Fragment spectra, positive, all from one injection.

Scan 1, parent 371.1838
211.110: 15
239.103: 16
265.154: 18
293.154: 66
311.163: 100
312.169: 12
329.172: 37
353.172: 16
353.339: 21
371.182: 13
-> Ion formula C22H27O5+; adduct and structure open. It comes off at 839 s.
Peak formulas, by exact mass: 371.182 = C22H27O5+ precursor; 353.172 = C22H25O4+ (H2O lost); 329.172 = C20H25O4+ (C2H2O lost); 311.163 = C20H23O3+ (C2H4O2 lost); 293.154 = C20H21O2+ (C2H6O3 lost); 239.103 = C16H15O2+ (C6H12O3 lost); 211.110 = C15H15O+ (C7H12O4 lost)

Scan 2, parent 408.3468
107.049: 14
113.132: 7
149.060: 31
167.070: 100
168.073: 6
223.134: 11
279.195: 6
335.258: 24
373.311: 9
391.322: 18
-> Ion formula C25H46NO3+; adduct and structure open. It comes off at 841 s.
Peak formulas, by exact mass: 391.322 = C25H43O3+ (NH3 lost); 373.311 = C25H41O2+ (H2O + NH3 lost); 335.258 = C21H35O3+ (C4H11N lost); 279.195 = C17H27O3+ (C8H19N lost); 223.134 = C13H19O3+ (C12H27N lost); 167.070 = C9H11O3+; 149.060 = C9H9O2+; 113.132 = C8H17+; 107.049 = C7H7O+

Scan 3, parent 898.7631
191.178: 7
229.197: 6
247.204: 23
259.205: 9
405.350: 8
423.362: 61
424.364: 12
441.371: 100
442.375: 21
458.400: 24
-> C60H100NO4+; most likely C30H48O2 as [2M+NH4]+. No structure assigned. This ion alone may not settle the call. It comes off at 845 s.
Peak formulas, by exact mass: 458.400 = C30H52NO2+; 441.371 = C30H49O2+; 423.362 = C30H47O+; 405.350 = C30H45+; 259.205 = C18H27O+; 247.204 = C17H27O+; 229.197 = C17H25+

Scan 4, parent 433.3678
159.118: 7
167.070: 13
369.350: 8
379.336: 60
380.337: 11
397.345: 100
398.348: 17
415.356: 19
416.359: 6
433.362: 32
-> C28H49O3+; most likely C28H48O3 as [M+H]+. No structure assigned. Likely class: Steroids and steroid derivatives. It comes off at 852 s.
Peak formulas, by exact mass: 433.362 = C28H49O3+ precursor; 415.356 = C28H47O2+ (H2O lost); 397.345 = C28H45O+ (2 H2O lost); 379.336 = C28H43+ (3 H2O lost); 369.350 = C27H45+ (CH2O2 + H2O lost); 167.070 = C9H11O3+; 159.118 = C12H15+

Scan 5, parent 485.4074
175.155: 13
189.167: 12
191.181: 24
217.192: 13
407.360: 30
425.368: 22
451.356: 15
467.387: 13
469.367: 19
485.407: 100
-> Ion formula C31H53N2O2+; adduct and structure open. This ion alone may not settle the call. It comes off at 855 s.
Peak formulas, by exact mass: 485.407 = C31H53N2O2+ precursor; 407.360 = C25H47N2O2+ (C6H6 lost)

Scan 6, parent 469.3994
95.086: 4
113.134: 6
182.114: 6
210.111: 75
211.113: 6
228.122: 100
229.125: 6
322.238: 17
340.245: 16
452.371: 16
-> Ion formula probably C27H53N2O4+. It comes off at 861 s.
Peak formulas, by exact mass: 452.371 = C27H50NO4+ (NH3 lost); 340.245 = C19H34NO4+ (C8H19N lost); 228.122 = C11H18NO4+; 210.111 = C11H16NO3+; 113.134 = C8H17+; 95.086 = C7H11+

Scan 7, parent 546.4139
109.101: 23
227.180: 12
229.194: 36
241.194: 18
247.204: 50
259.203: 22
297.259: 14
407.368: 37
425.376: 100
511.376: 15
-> C33H56NO5+; most likely C33H52O5 as [M+NH4]+. No structure assigned. It comes off at 864 s.
Peak formulas, by exact mass: 511.376 = C33H51O4+ (H2O + NH3 lost); 425.376 = C30H49O+ (C3H7NO4 lost); 407.368 = C30H47+ (C3H9NO5 lost); 297.259 = C22H33+; 259.203 = C18H27O+; 247.204 = C17H27O+; 241.194 = C18H25+; 229.194 = C17H25+; 227.180 = C17H23+; 109.101 = C8H13+

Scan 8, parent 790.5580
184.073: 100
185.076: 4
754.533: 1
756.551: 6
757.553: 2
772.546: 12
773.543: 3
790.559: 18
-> C42H81NO10P+; most likely C42H80NO10P as [M+H]+. No structure assigned. It comes off at 865 s.
Peak formulas, by exact mass: 790.559 = C42H81NO10P+ precursor; 772.546 = C42H79NO9P+ (H2O lost)

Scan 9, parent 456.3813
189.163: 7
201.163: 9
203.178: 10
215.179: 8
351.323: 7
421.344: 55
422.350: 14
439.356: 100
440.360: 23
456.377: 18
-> C30H50NO2+; most likely C30H46O2 as [M+NH4]+. No structure assigned. It comes off at 866 s.
Peak formulas, by exact mass: 439.356 = C30H47O2+ (NH3 lost); 421.344 = C30H45O+ (H2O + NH3 lost); 351.323 = C23H43O2+ (C7H7N lost); 215.179 = C16H23+; 201.163 = C15H21+

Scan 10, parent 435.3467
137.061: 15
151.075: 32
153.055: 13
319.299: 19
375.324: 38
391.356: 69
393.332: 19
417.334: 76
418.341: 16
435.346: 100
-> Level 4: C27H47O4+. It comes off at 867 s.
Peak formulas, by exact mass: 435.346 = C27H47O4+ precursor; 417.334 = C27H45O3+ (H2O lost); 393.332 = C25H45O3+ (C2H2O lost); 391.356 = C26H47O2+ (CO2 lost); 375.324 = C25H43O2+ (C2H4O2 lost); 319.299 = C22H39O+ (C5H8O3 lost); 153.055 = C8H9O3+; 151.075 = C9H11O2+; 137.061 = C8H9O2+

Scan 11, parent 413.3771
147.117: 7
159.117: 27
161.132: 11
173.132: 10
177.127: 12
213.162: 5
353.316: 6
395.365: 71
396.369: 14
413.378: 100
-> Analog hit: 7alpha-Hydroxycholesterol | CC(C)CCCC(C)C1CCC2C3C(O)C=C4CC(O)CCC4(C)C3CCC12C | [M+H-H2O]+ | delta +28.0313 | +C2H4. That gives C29H49O+. It comes off at 868 s.
Peak formulas, by exact mass: 413.378 = C29H49O+ precursor; 395.365 = C29H47+ (H2O lost); 353.316 = C26H41+ (C3H8O lost); 213.162 = C16H21+; 177.127 = C12H17O+; 173.132 = C13H17+; 159.117 = C12H15+; 147.117 = C11H15+

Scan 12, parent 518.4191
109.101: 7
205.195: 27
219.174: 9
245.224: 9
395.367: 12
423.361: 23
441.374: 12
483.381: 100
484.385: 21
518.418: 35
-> Ion formula C32H56NO4+; adduct and structure open. It comes off at 871 s.
Peak formulas, by exact mass: 518.418 = C32H56NO4+ precursor; 483.381 = C32H51O3+ (H2O + NH3 lost); 441.374 = C30H49O2+ (C2H7NO2 lost); 423.361 = C30H47O+ (C2H9NO3 lost); 395.367 = C29H47+ (C3H9NO4 lost); 245.224 = C18H29+; 219.174 = C15H23O+; 205.195 = C15H25+; 109.101 = C8H13+

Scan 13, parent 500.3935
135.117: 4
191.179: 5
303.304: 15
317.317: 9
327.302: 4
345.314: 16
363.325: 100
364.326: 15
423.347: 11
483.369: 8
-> C28H54NO6+; most likely C28H50O6 as [M+NH4]+. No structure assigned. It comes off at 873 s.
Peak formulas, by exact mass: 483.369 = C28H51O6+ (NH3 lost); 423.347 = C26H47O4+ (C2H7NO2 lost); 363.325 = C24H43O2+ (C4H11NO4 lost); 317.317 = C23H41+ (C5H13NO6 lost); 303.304 = C22H39+ (C6H15NO6 lost)

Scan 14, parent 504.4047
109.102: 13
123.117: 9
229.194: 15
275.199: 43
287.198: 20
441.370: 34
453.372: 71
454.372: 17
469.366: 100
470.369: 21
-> C31H54NO4+; most likely C31H50O4 as [M+NH4]+. No structure assigned. It comes off at 883 s.
Peak formulas, by exact mass: 469.366 = C31H49O3+ (H2O + NH3 lost); 454.372 = C30H48NO2+ (CH6O2 lost); 441.370 = C30H49O2+ (CH5NO2 lost); 287.198 = C19H27O2+; 275.199 = C18H27O2+; 229.194 = C17H25+; 109.102 = C8H13+

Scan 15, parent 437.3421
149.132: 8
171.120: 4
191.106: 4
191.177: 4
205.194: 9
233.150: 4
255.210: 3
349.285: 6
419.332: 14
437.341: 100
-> Ion formula C28H46NaO2+; adduct and structure open. This ion alone may not settle the call. It comes off at 884 s.
Peak formulas, by exact mass: 437.341 = C28H46NaO2+ precursor; 419.332 = C28H44NaO+ (H2O lost); 233.150 = C13H22NaO2+

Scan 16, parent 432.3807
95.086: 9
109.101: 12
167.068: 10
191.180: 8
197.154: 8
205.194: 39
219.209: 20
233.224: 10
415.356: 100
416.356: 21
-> Ion formula C28H50NO2+; adduct and structure open. It comes off at 884 s.
Peak formulas, by exact mass: 416.356 = C27H46NO2+ (CH4 lost); 415.356 = C28H47O2+ (NH3 lost); 233.224 = C17H29+ (C11H21NO2 lost); 219.209 = C16H27+; 205.194 = C15H25+; 197.154 = C12H21O2+; 109.101 = C8H13+; 95.086 = C7H11+

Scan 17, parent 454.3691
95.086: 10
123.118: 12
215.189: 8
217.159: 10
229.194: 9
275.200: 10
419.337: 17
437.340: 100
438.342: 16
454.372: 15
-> Ion formula C28H49NNaO2+; adduct and structure open. This ion alone may not settle the call. It comes off at 885 s.
Peak formulas, by exact mass: 437.340 = C28H46NaO2+ (NH3 lost); 217.159 = C15H21O+; 95.086 = C7H11+

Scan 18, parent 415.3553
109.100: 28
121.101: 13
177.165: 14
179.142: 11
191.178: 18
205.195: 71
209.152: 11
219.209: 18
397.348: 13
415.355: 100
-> Ion formula C28H47O2+; adduct and structure open. It comes off at 885 s.
Peak formulas, by exact mass: 415.355 = C28H47O2+ precursor; 397.348 = C28H45O+ (H2O lost); 219.209 = C16H27+ (C12H20O2 lost); 209.152 = C13H21O2+; 205.195 = C15H25+; 179.142 = C12H19O+; 109.100 = C8H13+

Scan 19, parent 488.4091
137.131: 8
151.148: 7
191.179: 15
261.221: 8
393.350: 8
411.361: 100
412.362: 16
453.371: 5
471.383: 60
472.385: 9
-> C31H54NO3+; most likely C31H50O3 as [M+NH4]+. No structure assigned. It comes off at 894 s.
Peak formulas, by exact mass: 471.383 = C31H51O3+ (NH3 lost); 453.371 = C31H49O2+ (H2O + NH3 lost); 411.361 = C29H47O+ (C2H7NO2 lost); 393.350 = C29H45+ (C2H9NO3 lost); 261.221 = C18H29O+; 151.148 = C11H19+; 137.131 = C10H17+

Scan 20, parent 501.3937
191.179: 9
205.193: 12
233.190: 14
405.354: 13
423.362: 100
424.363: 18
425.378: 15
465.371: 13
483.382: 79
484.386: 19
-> Ion formula C32H53O4+; adduct and structure open. It comes off at 895 s.
Peak formulas, by exact mass: 483.382 = C32H51O3+ (H2O lost); 465.371 = C32H49O2+ (2 H2O lost); 425.378 = C30H49O+ (C2H4O3 lost); 423.362 = C30H47O+ (C2H6O3 lost); 405.354 = C30H45+ (C2H8O4 lost); 233.190 = C16H25O+; 205.193 = C15H25+

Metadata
Organism or sample type: Euphorbia fiherenensis
MS platform: Maxis II q-TOF
Preparation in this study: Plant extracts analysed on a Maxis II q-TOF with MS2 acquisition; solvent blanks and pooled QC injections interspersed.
Data set: Various plant parts
Repository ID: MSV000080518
